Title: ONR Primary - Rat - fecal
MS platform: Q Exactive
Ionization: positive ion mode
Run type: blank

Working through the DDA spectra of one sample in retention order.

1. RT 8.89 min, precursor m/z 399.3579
* 72.0446/15 C3H6NO+
* 115.0866/100 C5H11N2O+
* 116.0707/4 C5H10NO2+
* 133.0971/45 C5H13N2O2+
Annotation?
Ion formula C23H47N2O3+; adduct and structure open.

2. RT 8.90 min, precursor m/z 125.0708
* 59.0606/1 C2H7N2+ (loss of C4H2O)
* 64.9763/2
* 75.0887/1
* 81.9438/2
* 83.0605/17 C4H7N2+ (loss of C2H2O)
* 84.0445/33 C4H6NO+ (loss of C2H3N)
* 84.0559/9
* 84.9459/8
* 85.0404/2 C3H5N2O+ (loss of C3H4)
* 102.9561/7
* 107.0604/13 C6H7N2+ (loss of H2O)
* 116.9719/4
* 125.0710/100 C6H9N2O+ precursor
What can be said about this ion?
Ion formula C6H9N2O+; adduct and structure open.

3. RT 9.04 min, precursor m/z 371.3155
* 55.0547/10 C4H7+
* 57.0704/23 C4H9+
* 71.0858/32 C5H11+
* 73.0471/2
* 83.0493/9 C5H7O+
* 91.0575/7
* 101.0598/64 C5H9O2+
* 111.0441/71 C6H7O2+
* 129.0546/100 C6H9O3+
* 130.0579/2
* 147.0652/95 C6H11O4+
* 148.0688/3
What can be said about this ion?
Neutral formula C22H42O4 ([M+H]+); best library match Di(2-ethylhexyl) adipate, SMILES CCCCC(CC)COC(=O)CCCCC(=O)OCC(CC)CCCC. A positional isomer or stereoisomer could give the same spectrum.

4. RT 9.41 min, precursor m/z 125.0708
* 57.9351/2
* 83.0605/11 C4H7N2+ (loss of C2H2O)
* 84.0445/37 C4H6NO+ (loss of C2H3N)
* 84.0558/9
* 84.9458/10
* 85.0283/2
* 102.9564/13
* 107.0605/4 C6H7N2+ (loss of H2O)
* 116.9717/7
* 125.0710/100 C6H9N2O+ precursor
Annotation?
Ion formula C6H9N2O+; adduct and structure open.

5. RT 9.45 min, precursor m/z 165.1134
* 64.8858/4
* 83.0604/33 C4H7N2+ (loss of C4H6N2)
* 107.0603/28 C6H7N2+ (loss of C2H6N2)
* 115.9640/34
* 116.9715/6
* 124.0869/100 C6H10N3+ (loss of C2H3N)
* 125.0710/8
* 148.0868/56 C8H10N3+ (loss of NH3)
* 165.1141/49 C8H13N4+ precursor
Identity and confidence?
Ion formula C8H13N4+; adduct and structure open.

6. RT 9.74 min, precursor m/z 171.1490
* 55.0548/3 C4H7+
* 72.0446/52 C3H6NO+ (loss of C6H13N)
* 83.0856/13 C6H11+ (loss of C3H8N2O)
* 89.0709/78 C3H9N2O+ (loss of C6H10)
* 116.9716/3
* 171.1492/100 C9H19N2O+ precursor
Annotation?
Likely formula C9H18N2O ([M+H]+, ion C9H19N2O+).
Possible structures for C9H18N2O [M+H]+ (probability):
  3-Cyclohexyl-1,1-dimethylurea, CN(C)C(=O)NC1CCCCC1 (0.28)
  other (0.72)

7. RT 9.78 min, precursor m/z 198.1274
* 59.9520/3
* 74.0966/27
* 91.0542/100 C7H7+
* 100.0757/7
* 115.9640/22
* 133.9746/7
* 158.1539/18
* 198.1278/6 C14H16N+ precursor
What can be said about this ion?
Ion formula C14H16N+; adduct and structure open.

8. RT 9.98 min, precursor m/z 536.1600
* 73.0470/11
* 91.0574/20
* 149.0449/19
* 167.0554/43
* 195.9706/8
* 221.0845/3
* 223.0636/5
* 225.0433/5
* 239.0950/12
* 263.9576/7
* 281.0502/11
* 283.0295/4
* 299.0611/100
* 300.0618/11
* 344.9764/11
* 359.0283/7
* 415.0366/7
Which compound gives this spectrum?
No annotation.

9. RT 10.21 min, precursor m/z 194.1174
* 58.0656/13 C3H8N+
* 76.0286/6
* 80.0275/5
* 130.1674/6
* 135.0441/77 C8H7O2+ (loss of C3H9N)
* 149.0598/11 C9H9O2+ (loss of C2H7N)
* 194.1173/100 C11H16NO2+ precursor
Identity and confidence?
Likely formula C11H15NO2 ([M+H]+, ion C11H16NO2+).
Possible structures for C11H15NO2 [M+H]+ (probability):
  1,3-Benzodioxolylbutanamine, CCC(N)Cc1ccc2c(c1)OCO2 (0.07)
  CNC(C)Cc1cccc(C(=O)O)c1 (in silico) (0.03)
  other (0.90)

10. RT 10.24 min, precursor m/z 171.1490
* 72.0447/59 C3H6NO+ (loss of C6H13N)
* 83.0855/17 C6H11+ (loss of C3H8N2O)
* 89.0710/93 C3H9N2O+ (loss of C6H10)
* 90.0741/2
* 171.1491/100 C9H19N2O+ precursor
Annotation?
Likely formula C9H18N2O ([M+H]+, ion C9H19N2O+).
Possible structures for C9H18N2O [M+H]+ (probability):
  3-Cyclohexyl-1,1-dimethylurea, CN(C)C(=O)NC1CCCCC1 (0.28)
  other (0.72)

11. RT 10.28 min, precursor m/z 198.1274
* 74.0967/18
* 91.0542/100 C7H7+
* 100.0755/4
* 115.9641/13
* 133.9753/3
* 158.1539/15
* 173.9956/3
* 181.1008/4
* 198.1274/12 C14H16N+ precursor
Identity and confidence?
Ion formula C14H16N+; adduct and structure open.

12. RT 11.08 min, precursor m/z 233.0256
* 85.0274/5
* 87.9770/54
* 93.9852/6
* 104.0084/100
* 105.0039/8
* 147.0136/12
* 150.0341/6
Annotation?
Not annotated.

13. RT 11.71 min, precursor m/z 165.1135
* 76.9129/3
* 79.1046/3
* 83.0607/19 C4H7N2+ (loss of C4H6N2)
* 107.0604/74 C6H7N2+ (loss of C2H6N2)
* 115.9641/6
* 123.0924/3
* 124.0870/100 C6H10N3+ (loss of C2H3N)
* 125.0711/8
* 125.0818/7 C5H9N4+ (loss of C3H4)
* 148.0867/100 C8H10N3+ (loss of NH3)
* 148.1452/3
* 149.0909/5
* 165.1136/57 C8H13N4+ precursor
Best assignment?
Ion formula C8H13N4+; adduct and structure open.

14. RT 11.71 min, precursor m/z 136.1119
* 68.9116/2
* 94.0653/8 C6H8N+ (loss of C3H6)
* 108.0807/4 C7H10N+ (loss of C2H4)
* 121.0877/3 C8H11N+•
* 136.1120/100 C9H14N+ precursor
Best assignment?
Ion formula C9H14N+; adduct and structure open.

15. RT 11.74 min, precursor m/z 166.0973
* 83.0605/6 C4H7N2+ (loss of C4H5NO)
* 84.0444/2
* 102.9562/3
* 107.0605/8 C6H7N2+ (loss of C2H5NO)
* 116.9719/2
* 124.0869/100 C6H10N3+ (loss of C2H2O)
* 125.0710/13 C6H9N2O+ (loss of C2H3N)
* 125.0820/7
* 125.0904/3
* 125.9721/5
* 142.9670/4
* 148.0868/12 C8H10N3+ (loss of H2O)
* 149.0713/5 C8H9N2O+ (loss of NH3)
* 149.0905/2
* 166.0974/30 C8H12N3O+ precursor
Annotation?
Likely formula C8H11N3O ([M+H]+, ion C8H12N3O+).
Possible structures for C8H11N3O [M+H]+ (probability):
  N-(2,5-dimethylpyrimidin-4-yl)acetamide, CC(=O)Nc1nc(C)ncc1C (in silico) (0.09)
  CC(=O)Nc1cnc(C)nc1C (in silico) (0.04)
  CC(=O)Nc1nc(C)cnc1C (in silico) (0.04)
  other (0.83)

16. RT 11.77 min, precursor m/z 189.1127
* 66.0342/1 C4H4N+
* 107.0603/13 C6H7N2+ (loss of C4H6N2)
* 123.9645/3
* 148.0869/16 C8H10N3+ (loss of C2H3N)
* 149.0708/1
* 172.0869/4 C10H10N3+ (loss of NH3)
* 173.0821/1 C9H9N4+ (loss of CH4)
* 189.1135/100 C10H13N4+ precursor
What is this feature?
Ion formula C10H13N4+; adduct and structure open.
